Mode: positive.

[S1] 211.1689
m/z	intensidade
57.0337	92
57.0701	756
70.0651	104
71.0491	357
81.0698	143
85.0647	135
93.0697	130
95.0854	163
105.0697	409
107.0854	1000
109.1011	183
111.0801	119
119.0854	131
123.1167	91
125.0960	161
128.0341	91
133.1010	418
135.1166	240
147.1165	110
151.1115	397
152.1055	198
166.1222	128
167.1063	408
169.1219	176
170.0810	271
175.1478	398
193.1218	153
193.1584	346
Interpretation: Formula only (level 4): ion C13H23O2+; adduct uncertain. Elutes at 3.7 min.
Fragment ions: m/z 193.1584 C13H21O+; m/z 175.1478 C13H19+; m/z 169.1219 C10H17O2+; m/z 167.1063 C10H15O2+; m/z 151.1115 C10H15O+; m/z 147.1165 C11H15+; m/z 135.1166 C10H15+; m/z 133.1010 C10H13+; m/z 125.0960 C8H13O+; m/z 123.1167 C9H15+; m/z 111.0801 C7H11O+; m/z 109.1011 C8H13+; m/z 107.0854 C8H11+; m/z 105.0697 C8H9+; m/z 95.0854 C7H11+; m/z 93.0697 C7H9+; m/z 85.0647 C5H9O+; m/z 81.0698 C6H9+; m/z 71.0491 C4H7O+; m/z 57.0701 C4H9+; m/z 57.0337 C3H5O+

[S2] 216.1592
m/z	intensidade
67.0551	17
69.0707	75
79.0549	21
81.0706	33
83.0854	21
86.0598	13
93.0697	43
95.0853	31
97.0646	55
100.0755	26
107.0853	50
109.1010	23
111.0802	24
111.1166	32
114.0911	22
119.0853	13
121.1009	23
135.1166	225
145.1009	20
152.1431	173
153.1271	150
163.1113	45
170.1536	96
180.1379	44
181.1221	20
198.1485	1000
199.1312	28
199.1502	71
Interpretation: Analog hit: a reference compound | CCCC(C)CC(CN)CC(=O)O | [M+H]+ | delta +27.9949 | +CO. So [M+H]+ of C11H21NO3. The scaffold is a hypothesis. Elutes at 3.8 min.
Fragment ions: m/z 198.1485 C11H20NO2+; m/z 181.1221 C11H17O2+; m/z 180.1379 C11H18NO+; m/z 170.1536 C10H20NO+; m/z 163.1113 C11H15O+; m/z 153.1271 C10H17O+; m/z 152.1431 C10H18N+; m/z 135.1166 C10H15+; m/z 111.1166 C8H15+; m/z 111.0802 C7H11O+; m/z 109.1010 C8H13+; m/z 107.0853 C8H11+; m/z 100.0755 C5H10NO+; m/z 97.0646 C6H9O+; m/z 95.0853 C7H11+; m/z 93.0697 C7H9+; m/z 83.0854 C6H11+; m/z 81.0706 C6H9+; m/z 79.0549 C6H7+; m/z 69.0707 C5H9+; m/z 67.0551 C5H7+

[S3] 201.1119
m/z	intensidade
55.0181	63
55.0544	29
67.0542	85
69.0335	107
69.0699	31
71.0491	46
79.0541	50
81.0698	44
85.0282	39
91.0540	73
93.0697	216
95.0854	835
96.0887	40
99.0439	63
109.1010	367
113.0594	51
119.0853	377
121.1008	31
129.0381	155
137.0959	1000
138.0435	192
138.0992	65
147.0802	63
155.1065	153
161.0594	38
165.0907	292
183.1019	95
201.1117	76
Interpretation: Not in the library, but it fragments like Azelaic acid (O=C(O)CCCCCCCC(=O)O) offset by +12.0000 = +C. Likely C10H16O4, observed as [M+H]+. The scaffold is a hypothesis. Elutes at 3.8 min.
Fragment ions: m/z 201.1117 C10H17O4+ precursor; m/z 183.1019 C10H15O3+; m/z 165.0907 C10H13O2+; m/z 155.1065 C9H15O2+; m/z 147.0802 C10H11O+; m/z 137.0959 C9H13O+; m/z 121.1008 C9H13+; m/z 119.0853 C9H11+; m/z 109.1010 C8H13+; m/z 99.0439 C5H7O2+; m/z 95.0854 C7H11+; m/z 93.0697 C7H9+; m/z 91.0540 C7H7+; m/z 85.0282 C4H5O2+; m/z 81.0698 C6H9+; m/z 79.0541 C6H7+; m/z 71.0491 C4H7O+; m/z 69.0699 C5H9+; m/z 69.0335 C4H5O+; m/z 67.0542 C5H7+; m/z 55.0544 C4H7+; m/z 55.0181 C3H3O+

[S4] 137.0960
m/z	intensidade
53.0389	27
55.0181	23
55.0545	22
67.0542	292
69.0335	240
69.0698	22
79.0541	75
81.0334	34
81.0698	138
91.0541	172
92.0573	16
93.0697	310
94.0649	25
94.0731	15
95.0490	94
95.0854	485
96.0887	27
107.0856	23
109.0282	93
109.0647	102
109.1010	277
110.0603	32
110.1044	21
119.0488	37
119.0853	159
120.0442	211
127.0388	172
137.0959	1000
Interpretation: The ion is C9H13O+. Estimated probability 1.00. Possibly an in-source product of S3. Elutes at 3.8 min.
Fragment ions: m/z 137.0959 C9H13O+ precursor; m/z 119.0853 C9H11+; m/z 109.1010 C8H13+; m/z 109.0647 C7H9O+; m/z 107.0856 C8H11+; m/z 95.0854 C7H11+; m/z 95.0490 C6H7O+; m/z 93.0697 C7H9+; m/z 91.0541 C7H7+; m/z 81.0698 C6H9+; m/z 81.0334 C5H5O+; m/z 79.0541 C6H7+; m/z 69.0698 C5H9+; m/z 69.0335 C4H5O+; m/z 67.0542 C5H7+; m/z 55.0545 C4H7+; m/z 55.0181 C3H3O+; m/z 53.0389 C4H5+

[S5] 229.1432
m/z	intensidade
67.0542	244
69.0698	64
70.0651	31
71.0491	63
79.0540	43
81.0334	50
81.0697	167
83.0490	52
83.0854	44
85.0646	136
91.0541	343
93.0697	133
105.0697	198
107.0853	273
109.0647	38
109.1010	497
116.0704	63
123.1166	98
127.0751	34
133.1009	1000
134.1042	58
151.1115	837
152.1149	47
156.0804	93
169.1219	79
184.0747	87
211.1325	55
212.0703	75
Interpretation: Level 3: related to the [M+H]+ ion of 10-Methoxy-10-oxodecanoic acid, COC(=O)CCCCCCCCC(=O)O, with +C (+12.0000 Da). That gives C12H20O4 ([M+H]+). The formula is firmer than the structure. Elutes at 3.8 min.
Fragment ions: m/z 151.1115 C10H15O+; m/z 133.1009 C10H13+; m/z 127.0751 C7H11O2+; m/z 123.1166 C9H15+; m/z 109.1010 C8H13+; m/z 109.0647 C7H9O+; m/z 107.0853 C8H11+; m/z 105.0697 C8H9+; m/z 93.0697 C7H9+; m/z 91.0541 C7H7+; m/z 85.0646 C5H9O+; m/z 83.0854 C6H11+; m/z 83.0490 C5H7O+; m/z 81.0697 C6H9+; m/z 81.0334 C5H5O+; m/z 79.0540 C6H7+; m/z 71.0491 C4H7O+; m/z 69.0698 C5H9+; m/z 67.0542 C5H7+

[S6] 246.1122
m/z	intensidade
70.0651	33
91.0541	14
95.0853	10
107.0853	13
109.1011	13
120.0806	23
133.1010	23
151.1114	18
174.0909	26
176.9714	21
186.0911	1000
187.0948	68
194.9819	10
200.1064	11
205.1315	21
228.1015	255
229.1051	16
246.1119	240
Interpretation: The ion is C14H16NO3+. Estimated probability 1.00. Elutes at 3.9 min.
Fragment ions: m/z 246.1119 C14H16NO3+ precursor; m/z 228.1015 C14H14NO2+; m/z 186.0911 C12H12NO+

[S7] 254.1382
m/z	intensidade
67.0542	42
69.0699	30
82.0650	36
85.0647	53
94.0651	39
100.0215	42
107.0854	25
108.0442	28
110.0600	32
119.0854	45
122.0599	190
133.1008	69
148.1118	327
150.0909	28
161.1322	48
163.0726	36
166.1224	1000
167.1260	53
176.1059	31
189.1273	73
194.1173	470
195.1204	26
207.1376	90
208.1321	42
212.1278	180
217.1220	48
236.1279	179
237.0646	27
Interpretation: Ion C13H20NO4+, likely [M+H]+ of C13H19NO4; structure open. Estimated probability 0.94. Elutes at 3.9 min.
Fragment ions: m/z 236.1279 C13H18NO3+; m/z 212.1278 C11H18NO3+; m/z 208.1321 C12H18NO2+; m/z 194.1173 C11H16NO2+; m/z 166.1224 C10H16NO+; m/z 161.1322 C12H17+; m/z 148.1118 C10H14N+; m/z 133.1008 C10H13+; m/z 122.0599 C7H8NO+; m/z 119.0854 C9H11+; m/z 85.0647 C5H9O+; m/z 67.0542 C5H7+

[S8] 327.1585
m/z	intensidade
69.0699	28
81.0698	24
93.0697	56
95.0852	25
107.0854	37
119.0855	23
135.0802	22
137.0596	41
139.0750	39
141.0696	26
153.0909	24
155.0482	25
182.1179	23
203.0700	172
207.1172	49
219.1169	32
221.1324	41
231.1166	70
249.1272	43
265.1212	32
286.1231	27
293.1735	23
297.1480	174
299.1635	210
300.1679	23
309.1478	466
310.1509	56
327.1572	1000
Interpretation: The ion is C20H23O4+. Estimated probability 0.99. Elutes at 3.9 min.
Fragment ions: m/z 327.1572 C20H23O4+ precursor; m/z 309.1478 C20H21O3+; m/z 299.1635 C19H23O3+; m/z 297.1480 C19H21O3+; m/z 265.1212 C18H17O2+; m/z 249.1272 C18H17O+; m/z 231.1166 C18H15+; m/z 221.1324 C17H17+; m/z 219.1169 C17H15+; m/z 207.1172 C16H15+; m/z 203.0700 C12H11O3+; m/z 155.0482 C11H7O+; m/z 153.0909 C9H13O2+; m/z 141.0696 C11H9+; m/z 139.0750 C8H11O2+; m/z 137.0596 C8H9O2+; m/z 135.0802 C9H11O+; m/z 119.0855 C9H11+; m/z 107.0854 C8H11+; m/z 95.0852 C7H11+; m/z 93.0697 C7H9+; m/z 81.0698 C6H9+; m/z 69.0699 C5H9+

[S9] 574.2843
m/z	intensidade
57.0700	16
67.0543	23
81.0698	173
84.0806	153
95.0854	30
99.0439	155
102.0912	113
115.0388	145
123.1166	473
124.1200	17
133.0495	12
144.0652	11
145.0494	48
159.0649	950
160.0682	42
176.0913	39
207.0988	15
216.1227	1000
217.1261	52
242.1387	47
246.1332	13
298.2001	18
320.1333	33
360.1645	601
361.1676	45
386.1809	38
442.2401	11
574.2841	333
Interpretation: Best ion formula, uncertain: C27H44NO12+. Estimated probability 0.78. Elutes at 4.0 min.
Fragment ions: m/z 574.2841 C27H44NO12+ precursor; m/z 360.1645 C16H26NO8+; m/z 242.1387 C12H20NO4+; m/z 216.1227 C10H18NO4+; m/z 159.0649 C7H11O4+; m/z 145.0494 C6H9O4+; m/z 123.1166 C9H15+; m/z 115.0388 C5H7O3+; m/z 102.0912 C5H12NO+; m/z 99.0439 C5H7O2+; m/z 84.0806 C5H10N+; m/z 81.0698 C6H9+

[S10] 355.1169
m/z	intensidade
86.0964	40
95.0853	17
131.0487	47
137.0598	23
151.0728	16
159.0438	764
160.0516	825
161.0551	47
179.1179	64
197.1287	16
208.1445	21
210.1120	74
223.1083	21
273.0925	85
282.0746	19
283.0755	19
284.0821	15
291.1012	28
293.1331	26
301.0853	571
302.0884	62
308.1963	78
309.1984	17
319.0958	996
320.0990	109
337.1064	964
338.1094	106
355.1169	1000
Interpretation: The ion is C20H19O6+. Estimated probability 0.94. Elutes at 4.0 min.
Fragment ions: m/z 355.1169 C20H19O6+ precursor; m/z 337.1064 C20H17O5+; m/z 319.0958 C20H15O4+; m/z 301.0853 C20H13O3+; m/z 160.0516 C10H8O2+•; m/z 159.0438 C10H7O2+; m/z 131.0487 C9H7O+

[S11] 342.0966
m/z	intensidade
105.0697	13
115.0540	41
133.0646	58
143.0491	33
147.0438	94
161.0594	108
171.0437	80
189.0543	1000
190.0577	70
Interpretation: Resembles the [M+H]+ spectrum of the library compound (COc1cc(C=CC=CC(=O)Nc2ccc(O)cc2C(=O)O)ccc1O, m/z 356.1129); the precursor differs by -CH2. That gives C18H15NO6 ([M+H]+). Reads as one CH2 fewer (demethylated form or lower homolog). Elutes at 4.0 min.
Fragment ions: m/z 189.0543 C11H9O3+; m/z 171.0437 C11H7O2+; m/z 161.0594 C10H9O2+; m/z 147.0438 C9H7O2+; m/z 143.0491 C10H7O+; m/z 133.0646 C9H9O+; m/z 115.0540 C9H7+; m/z 105.0697 C8H9+

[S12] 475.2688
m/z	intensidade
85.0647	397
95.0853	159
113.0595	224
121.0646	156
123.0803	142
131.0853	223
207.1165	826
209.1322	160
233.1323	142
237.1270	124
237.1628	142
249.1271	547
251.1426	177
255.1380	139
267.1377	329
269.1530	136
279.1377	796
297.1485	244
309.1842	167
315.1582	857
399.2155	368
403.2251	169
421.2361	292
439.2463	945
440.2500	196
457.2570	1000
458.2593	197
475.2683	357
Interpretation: The ion is C27H39O7+. Estimated probability 0.93. Elutes at 4.0 min.
Fragment ions: m/z 475.2683 C27H39O7+ precursor; m/z 457.2570 C27H37O6+; m/z 439.2463 C27H35O5+; m/z 421.2361 C27H33O4+; m/z 403.2251 C27H31O3+; m/z 399.2155 C24H31O5+; m/z 315.1582 C19H23O4+; m/z 309.1842 C21H25O2+; m/z 297.1485 C19H21O3+; m/z 269.1530 C18H21O2+; m/z 267.1377 C18H19O2+; m/z 255.1380 C17H19O2+; m/z 251.1426 C18H19O+; m/z 249.1271 C18H17O+; m/z 237.1628 C18H21+; m/z 237.1270 C17H17O+; m/z 233.1323 C18H17+; m/z 209.1322 C16H17+; m/z 207.1165 C16H15+; m/z 131.0853 C10H11+; m/z 123.0803 C8H11O+; m/z 121.0646 C8H9O+; m/z 113.0595 C6H9O2+; m/z 95.0853 C7H11+; m/z 85.0647 C5H9O+

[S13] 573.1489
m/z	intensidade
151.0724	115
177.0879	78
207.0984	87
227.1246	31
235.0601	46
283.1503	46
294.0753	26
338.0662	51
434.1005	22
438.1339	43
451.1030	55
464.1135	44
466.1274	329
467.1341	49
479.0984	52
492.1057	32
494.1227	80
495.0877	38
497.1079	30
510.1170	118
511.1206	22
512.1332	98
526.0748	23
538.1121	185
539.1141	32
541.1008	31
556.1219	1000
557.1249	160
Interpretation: Ion C30H25N2O10+, likely [M+NH4]+ of C30H21NO10; structure open. Estimated probability 0.96. Elutes at 4.1 min.
Fragment ions: m/z 556.1219 C30H22NO10+; m/z 538.1121 C30H20NO9+; m/z 512.1332 C29H22NO8+; m/z 510.1170 C29H20NO8+; m/z 494.1227 C29H20NO7+; m/z 466.1274 C28H20NO6+; m/z 464.1135 C28H18NO6+; m/z 451.1030 C24H19O9+; m/z 438.1339 C27H20NO5+; m/z 338.0662 C18H12NO6+; m/z 235.0601 C12H11O5+

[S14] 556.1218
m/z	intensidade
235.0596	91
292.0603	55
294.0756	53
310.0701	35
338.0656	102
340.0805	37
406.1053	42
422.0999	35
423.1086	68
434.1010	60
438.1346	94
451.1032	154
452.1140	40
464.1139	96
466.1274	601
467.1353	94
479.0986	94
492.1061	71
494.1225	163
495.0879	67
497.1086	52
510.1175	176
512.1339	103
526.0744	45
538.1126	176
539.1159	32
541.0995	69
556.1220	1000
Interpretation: Ion C30H22NO10+, likely [M+H]+ of C30H21NO10; structure open. Estimated probability 0.97. Elutes at 4.1 min.
Fragment ions: m/z 556.1220 C30H22NO10+ precursor; m/z 541.0995 C29H19NO10+•; m/z 538.1126 C30H20NO9+; m/z 526.0744 C28H16NO10+; m/z 512.1339 C29H22NO8+; m/z 510.1175 C29H20NO8+; m/z 494.1225 C29H20NO7+; m/z 492.1061 C29H18NO7+; m/z 479.0986 C28H17NO7+•; m/z 467.1353 C28H21NO6+•; m/z 466.1274 C28H20NO6+; m/z 451.1032 C27H17NO6+•; m/z 434.1010 C27H16NO5+; m/z 423.1086 C26H17NO5+•; m/z 406.1053 C26H16NO4+; m/z 340.0805 C18H14NO6+; m/z 338.0656 C18H12NO6+; m/z 310.0701 C17H12NO5+; m/z 294.0756 C17H12NO4+; m/z 292.0603 C17H10NO4+; m/z 235.0596 C12H11O5+

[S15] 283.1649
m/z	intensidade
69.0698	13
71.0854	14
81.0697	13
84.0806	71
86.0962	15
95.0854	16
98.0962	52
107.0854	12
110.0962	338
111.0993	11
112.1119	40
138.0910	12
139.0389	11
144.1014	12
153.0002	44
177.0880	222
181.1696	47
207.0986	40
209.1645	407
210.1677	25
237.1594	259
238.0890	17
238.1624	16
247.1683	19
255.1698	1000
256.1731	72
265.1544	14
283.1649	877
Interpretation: The ion is C14H23N2O4+. Class: Carboxylic acids and derivatives. Estimated probability 0.94. Elutes at 4.1 min.
Fragment ions: m/z 283.1649 C14H23N2O4+ precursor; m/z 255.1698 C13H23N2O3+; m/z 237.1594 C13H21N2O2+; m/z 209.1645 C12H21N2O+; m/z 181.1696 C11H21N2+; m/z 112.1119 C7H14N+; m/z 110.0962 C7H12N+; m/z 98.0962 C6H12N+; m/z 84.0806 C5H10N+

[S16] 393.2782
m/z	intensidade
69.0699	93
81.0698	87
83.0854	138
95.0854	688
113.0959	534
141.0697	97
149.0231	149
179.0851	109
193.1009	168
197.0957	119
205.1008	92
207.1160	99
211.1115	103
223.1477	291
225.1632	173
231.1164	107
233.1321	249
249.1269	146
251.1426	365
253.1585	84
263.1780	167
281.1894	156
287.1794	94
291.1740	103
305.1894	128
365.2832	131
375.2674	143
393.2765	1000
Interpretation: Formula only (level 4): ion C27H37O2+; adduct uncertain. Elutes at 4.2 min.
Fragment ions: m/z 393.2765 C27H37O2+ precursor; m/z 375.2674 C27H35O+; m/z 365.2832 C26H37O+; m/z 305.1894 C22H25O+; m/z 291.1740 C21H23O+; m/z 281.1894 C20H25O+; m/z 263.1780 C20H23+; m/z 253.1585 C18H21O+; m/z 251.1426 C18H19O+; m/z 249.1269 C18H17O+; m/z 233.1321 C18H17+; m/z 225.1632 C17H21+; m/z 223.1477 C17H19+; m/z 211.1115 C15H15O+; m/z 207.1160 C16H15+; m/z 205.1008 C16H13+; m/z 197.0957 C14H13O+; m/z 193.1009 C15H13+; m/z 179.0851 C14H11+; m/z 141.0697 C11H9+; m/z 113.0959 C7H13O+; m/z 95.0854 C7H11+; m/z 83.0854 C6H11+; m/z 81.0698 C6H9+; m/z 69.0699 C5H9+

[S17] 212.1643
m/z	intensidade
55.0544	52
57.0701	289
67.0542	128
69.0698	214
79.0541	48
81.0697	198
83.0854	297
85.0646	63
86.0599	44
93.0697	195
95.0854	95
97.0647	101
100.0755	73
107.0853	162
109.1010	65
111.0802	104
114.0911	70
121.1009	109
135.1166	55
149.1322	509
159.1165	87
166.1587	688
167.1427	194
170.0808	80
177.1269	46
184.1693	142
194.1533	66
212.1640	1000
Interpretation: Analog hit: Dodecanedioic acid | O=C(O)CCCCCCCCCCC(=O)O | [M+H-H2O]+ | delta -0.9840 | +HN -O. Ion formula C12H22NO2+. The link is tentative. Elutes at 4.2 min.
Fragment ions: m/z 212.1640 C12H22NO2+ precursor; m/z 167.1427 C11H19O+; m/z 166.1587 C11H20N+; m/z 159.1165 C12H15+; m/z 149.1322 C11H17+; m/z 135.1166 C10H15+; m/z 121.1009 C9H13+; m/z 114.0911 C6H12NO+; m/z 111.0802 C7H11O+; m/z 109.1010 C8H13+; m/z 107.0853 C8H11+; m/z 97.0647 C6H9O+; m/z 95.0854 C7H11+; m/z 93.0697 C7H9+; m/z 85.0646 C5H9O+; m/z 83.0854 C6H11+; m/z 81.0697 C6H9+; m/z 79.0541 C6H7+; m/z 69.0698 C5H9+; m/z 67.0542 C5H7+; m/z 57.0701 C4H9+; m/z 55.0544 C4H7+

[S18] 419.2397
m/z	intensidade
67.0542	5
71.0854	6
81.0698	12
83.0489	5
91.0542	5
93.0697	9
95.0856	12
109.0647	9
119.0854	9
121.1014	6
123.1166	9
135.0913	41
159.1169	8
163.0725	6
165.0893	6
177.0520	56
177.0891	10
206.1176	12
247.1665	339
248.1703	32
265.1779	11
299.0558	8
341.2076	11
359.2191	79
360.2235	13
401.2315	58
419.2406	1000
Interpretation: Ion C22H36NaO6+, likely [M+Na]+ of C22H36O6; structure open. Estimated probability 0.91. Elutes at 4.2 min.
Fragment ions: m/z 419.2406 C22H36NaO6+ precursor; m/z 359.2191 C20H32NaO4+; m/z 247.1665 C14H24NaO2+; m/z 177.0520 C8H10NaO3+

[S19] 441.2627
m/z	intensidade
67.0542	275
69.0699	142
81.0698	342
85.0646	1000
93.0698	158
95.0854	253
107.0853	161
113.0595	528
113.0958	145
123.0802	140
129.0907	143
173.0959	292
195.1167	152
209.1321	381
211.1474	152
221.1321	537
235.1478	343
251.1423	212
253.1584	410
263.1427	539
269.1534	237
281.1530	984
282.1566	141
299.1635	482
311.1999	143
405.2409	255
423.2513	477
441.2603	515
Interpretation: The ion is C27H37O5+. Estimated probability 0.99. Elutes at 4.2 min.
Fragment ions: m/z 441.2603 C27H37O5+ precursor; m/z 423.2513 C27H35O4+; m/z 405.2409 C27H33O3+; m/z 311.1999 C21H27O2+; m/z 299.1635 C19H23O3+; m/z 281.1530 C19H21O2+; m/z 269.1534 C18H21O2+; m/z 263.1427 C19H19O+; m/z 253.1584 C18H21O+; m/z 251.1423 C18H19O+; m/z 235.1478 C18H19+; m/z 221.1321 C17H17+; m/z 211.1474 C16H19+; m/z 209.1321 C16H17+; m/z 195.1167 C15H15+; m/z 173.0959 C12H13O+; m/z 129.0907 C7H13O2+; m/z 123.0802 C8H11O+; m/z 113.0958 C7H13O+; m/z 113.0595 C6H9O2+; m/z 107.0853 C8H11+; m/z 95.0854 C7H11+; m/z 93.0698 C7H9+; m/z 85.0646 C5H9O+; m/z 81.0698 C6H9+; m/z 69.0699 C5H9+; m/z 67.0542 C5H7+

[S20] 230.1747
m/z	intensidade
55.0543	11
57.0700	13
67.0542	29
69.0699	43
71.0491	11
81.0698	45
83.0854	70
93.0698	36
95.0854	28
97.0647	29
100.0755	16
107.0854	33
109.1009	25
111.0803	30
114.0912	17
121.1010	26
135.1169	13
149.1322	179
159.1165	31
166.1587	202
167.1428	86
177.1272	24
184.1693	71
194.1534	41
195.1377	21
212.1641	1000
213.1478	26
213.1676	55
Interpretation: Ion C12H24NO3+, likely [M+H]+ of C12H23NO3; structure open. Class: Fatty Acyls. Estimated probability 0.98. Elutes at 4.2 min.
Fragment ions: m/z 212.1641 C12H22NO2+; m/z 194.1534 C12H20NO+; m/z 184.1693 C11H22NO+; m/z 167.1428 C11H19O+; m/z 166.1587 C11H20N+; m/z 149.1322 C11H17+; m/z 83.0854 C6H11+; m/z 81.0698 C6H9+; m/z 69.0699 C5H9+
Candidates for C12H23NO3 [M+H]+, with the chance of each: 12-amino-12-oxododecanoic acid, NC(=O)CCCCCCCCCCC(=O)O (in silico), p=0.21; something else, p=0.79

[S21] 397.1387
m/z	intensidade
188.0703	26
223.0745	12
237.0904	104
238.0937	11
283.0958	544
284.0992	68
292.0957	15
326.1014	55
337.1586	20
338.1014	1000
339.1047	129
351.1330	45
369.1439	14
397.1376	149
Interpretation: Best ion formula, uncertain: C21H21N2O6+. Estimated probability 0.69. Elutes at 4.2 min.
Fragment ions: m/z 397.1376 C21H21N2O6+ precursor; m/z 351.1330 C20H19N2O4+; m/z 338.1014 C19H16NO5+; m/z 326.1014 C18H16NO5+; m/z 283.0958 C17H15O4+; m/z 237.0904 C16H13O2+

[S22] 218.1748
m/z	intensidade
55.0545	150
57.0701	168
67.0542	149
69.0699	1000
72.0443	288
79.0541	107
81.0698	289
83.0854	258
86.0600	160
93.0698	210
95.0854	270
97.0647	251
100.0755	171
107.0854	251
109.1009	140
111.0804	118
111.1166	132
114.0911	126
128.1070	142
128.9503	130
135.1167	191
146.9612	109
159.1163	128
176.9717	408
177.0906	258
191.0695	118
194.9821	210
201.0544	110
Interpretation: The ion is C11H24NO3+. Estimated probability 0.99. Elutes at 4.2 min.
Fragment ions: m/z 135.1167 C10H15+; m/z 111.1166 C8H15+; m/z 111.0804 C7H11O+; m/z 109.1009 C8H13+; m/z 107.0854 C8H11+; m/z 97.0647 C6H9O+; m/z 95.0854 C7H11+; m/z 93.0698 C7H9+; m/z 83.0854 C6H11+; m/z 81.0698 C6H9+; m/z 79.0541 C6H7+; m/z 69.0699 C5H9+; m/z 67.0542 C5H7+; m/z 57.0701 C4H9+; m/z 55.0545 C4H7+

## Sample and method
Organism or sample type: Alternaria
Mass spectrometer: Q Exactive
Sample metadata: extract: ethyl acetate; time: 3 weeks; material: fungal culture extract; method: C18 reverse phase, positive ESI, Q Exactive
Dataset: Chemical and Genetic Fungal Diversity
Keywords: LCMS, ALTERNARIA
